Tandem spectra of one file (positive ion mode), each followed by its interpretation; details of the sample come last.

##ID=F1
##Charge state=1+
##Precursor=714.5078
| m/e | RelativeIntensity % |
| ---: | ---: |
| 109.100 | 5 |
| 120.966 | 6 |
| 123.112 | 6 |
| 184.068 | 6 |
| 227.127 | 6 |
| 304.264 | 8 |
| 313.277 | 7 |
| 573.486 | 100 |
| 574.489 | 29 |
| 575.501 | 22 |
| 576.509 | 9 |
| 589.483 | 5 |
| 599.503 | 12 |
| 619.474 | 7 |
Composition C39H73NO8P+; not identified further. Eluted at 7.8 min.
Peaks:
  109.100 = C8H13+
  227.127 = C12H19O4+
  304.264 = C20H34NO+
  573.486 = C37H65O4+
  575.501 = C37H67O4+
  589.483 = C37H65O5+

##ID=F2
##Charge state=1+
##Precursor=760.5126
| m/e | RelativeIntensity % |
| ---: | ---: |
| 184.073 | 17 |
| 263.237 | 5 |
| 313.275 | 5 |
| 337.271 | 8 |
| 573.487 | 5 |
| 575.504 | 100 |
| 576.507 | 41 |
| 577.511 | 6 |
[M+H]+ of PS 34:2, C40H74NO10P (rule-based lipid annotation). Eluted at 8.2 min.
Peaks:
  337.271 = C21H37O3+
  573.487 = C37H65O4+

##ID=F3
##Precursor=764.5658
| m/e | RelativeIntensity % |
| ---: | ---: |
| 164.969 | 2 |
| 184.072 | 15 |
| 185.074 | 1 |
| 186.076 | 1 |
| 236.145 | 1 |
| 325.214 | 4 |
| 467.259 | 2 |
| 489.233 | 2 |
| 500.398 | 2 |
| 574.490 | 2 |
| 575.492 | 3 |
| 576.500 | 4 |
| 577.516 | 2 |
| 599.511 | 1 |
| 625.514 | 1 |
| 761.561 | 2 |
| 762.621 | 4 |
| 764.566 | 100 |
No confident match or formula. Eluted at 10.5 min.

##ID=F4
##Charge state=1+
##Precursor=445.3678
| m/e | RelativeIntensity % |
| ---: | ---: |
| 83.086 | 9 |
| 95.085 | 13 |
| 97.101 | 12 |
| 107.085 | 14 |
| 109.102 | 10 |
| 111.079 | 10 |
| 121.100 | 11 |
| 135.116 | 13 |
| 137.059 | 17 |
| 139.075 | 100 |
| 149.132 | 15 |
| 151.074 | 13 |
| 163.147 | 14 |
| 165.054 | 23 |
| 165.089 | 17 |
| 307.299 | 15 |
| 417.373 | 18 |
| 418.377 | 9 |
Composition C29H49O3+; not identified further. Eluted at 10.7 min.
Peaks:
  95.085 = C7H11+
  97.101 = C7H13+
  107.085 = C8H11+
  111.079 = C7H11O+
  121.100 = C9H13+
  135.116 = C10H15+
  137.059 = C8H9O2+
  139.075 = C8H11O2+
  149.132 = C11H17+
  151.074 = C9H11O2+
  163.147 = C12H19+
  165.054 = C9H9O3+
  307.299 = C21H39O+

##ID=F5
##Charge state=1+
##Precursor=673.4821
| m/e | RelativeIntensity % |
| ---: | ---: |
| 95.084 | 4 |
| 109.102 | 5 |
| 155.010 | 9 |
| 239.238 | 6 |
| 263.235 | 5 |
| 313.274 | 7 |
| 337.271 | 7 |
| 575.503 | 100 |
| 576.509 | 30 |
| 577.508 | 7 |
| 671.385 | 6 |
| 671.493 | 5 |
C37H70O8P+; most likely C37H69O8P as [M+H]+. No structure assigned. Likely class: Glycerophospholipids. Eluted at 10.8 min.
Peaks:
  95.084 = C7H11+
  155.010 = C3H8O5P+
  263.235 = C18H31O+
  575.503 = C37H67O4+ (loss of H3PO4)
  576.509 = C37H68O4+•

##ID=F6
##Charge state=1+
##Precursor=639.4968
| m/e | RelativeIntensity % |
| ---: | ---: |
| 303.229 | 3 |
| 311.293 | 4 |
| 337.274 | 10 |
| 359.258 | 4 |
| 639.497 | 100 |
Tentative composition C41H67O5+. Eluted at 11.6 min.
Peaks:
  303.229 = C20H31O2+
  311.293 = C20H39O2+
  337.274 = C21H37O3+
  359.258 = C23H35O3+
  639.497 = C41H67O5+ (precursor)

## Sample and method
Source given for the study: food metagenome
MS platform: maXis
Sample: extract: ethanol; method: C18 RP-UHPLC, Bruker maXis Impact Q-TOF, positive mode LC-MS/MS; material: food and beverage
Project: Global Foodomics dataset 3500
Repository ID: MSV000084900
